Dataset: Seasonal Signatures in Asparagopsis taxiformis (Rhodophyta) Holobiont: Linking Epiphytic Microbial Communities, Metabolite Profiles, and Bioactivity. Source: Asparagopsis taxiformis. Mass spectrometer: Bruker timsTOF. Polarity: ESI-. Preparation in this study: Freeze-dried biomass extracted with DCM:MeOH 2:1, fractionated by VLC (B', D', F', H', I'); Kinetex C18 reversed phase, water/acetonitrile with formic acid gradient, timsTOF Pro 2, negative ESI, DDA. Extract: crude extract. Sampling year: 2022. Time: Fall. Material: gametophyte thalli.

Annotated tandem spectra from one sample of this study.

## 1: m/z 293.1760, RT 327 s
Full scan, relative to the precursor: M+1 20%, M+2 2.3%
237.107:10
236.127:2
236.106:60 (C13H16O4-•)
222.158:19
221.155:100 (C14H21O2- loss of C3H4O2)
220.146:48 (C14H20O2-•)
218.092:2
193.123:2
192.116:3
188.940:4
124.096:2
Ion formula C17H25O4-; adduct and structure open. (p = 1.00)

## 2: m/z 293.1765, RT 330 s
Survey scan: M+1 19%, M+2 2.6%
237.110:9
236.106:40 (C13H16O4-•)
223.161:2
222.158:11
221.155:100 (C14H21O2- loss of C3H4O2)
220.148:64 (C14H20O2-•)
192.115:3
126.906:2
Ion formula C17H25O4-; adduct and structure open. (p = 1.00)

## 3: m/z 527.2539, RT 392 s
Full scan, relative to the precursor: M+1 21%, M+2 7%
527.255:100 (precursor)
492.655:9
299.045:13 (C9H15O9S-)
225.007:26 (C6H9O7S-)
126.904:13
Lipid SQMG 14:0 (C23H44O11S, [M-H]-); chains and positions are not fixed. (p = 0.95)

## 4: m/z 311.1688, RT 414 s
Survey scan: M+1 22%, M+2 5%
311.168:100 (precursor)
225.061:4
188.939:4
183.012:15 (C8H7O3S-)
Ion C17H27O3S-, likely [M-H]- of C17H28O3S; structure open. (p = 0.91).
Ranked candidates for C17H28O3S [M-H]-: 4-undecylbenzenesulfonic acid, CCCCCCCCCCCc1ccc(S(=O)(=O)O)cc1, p=0.28; C11-LAS, CCCCCCC(CCCC)c1ccc(S(=O)(=O)O)cc1, p=0.13; 4-undecan-3-ylbenzenesulfonic acid, CCCCCCCCC(CC)c1ccc(S(=O)(=O)O)cc1, p=0.10; 4-undecan-2-ylbenzenesulfonic acid, CCCCCCCCCC(C)c1ccc(S(=O)(=O)O)cc1, p=0.04; not listed, p=0.45

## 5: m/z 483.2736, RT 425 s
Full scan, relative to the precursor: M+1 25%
483.271:10 (precursor)
277.147:7
256.239:12
255.233:100 (C16H31O2-)
245.044:16 (C6H14O8P-)
209.225:7
152.996:15 (C3H6O5P-)
126.905:15
LPG 16:0, C22H45O9P, [M-H]-; lysophosphatidylglycerol by its class-specific fragments.

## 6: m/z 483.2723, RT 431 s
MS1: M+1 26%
483.273:41 (precursor)
256.237:16
255.232:100 (C16H31O2-)
227.032:17 (C6H12O7P-)
152.996:40 (C3H6O5P-)
126.904:16
lysophosphatidylglycerol; LPG 16:0; C22H45O9P; [M-H]-.

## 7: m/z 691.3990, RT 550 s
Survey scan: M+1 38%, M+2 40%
691.398:26 (precursor)
656.437:14
656.423:14
655.421:100 (C39H59O8- loss of HCl)
644.579:8
407.269:9
281.250:12
126.905:44
Ion C39H60ClO8-, likely [M+Cl]- of C39H60O8; structure open. Likely class: Benzene and substituted derivatives. Another ion of the same compound would help confirm this. (p = 0.90)

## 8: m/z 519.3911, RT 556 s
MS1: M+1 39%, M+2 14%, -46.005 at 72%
474.394:23
473.384:100 (C27H53O6- loss of CH2O2)
465.257:19
455.340:18
Ion formula C28H55O8-; adduct and structure open. (p = 0.93)
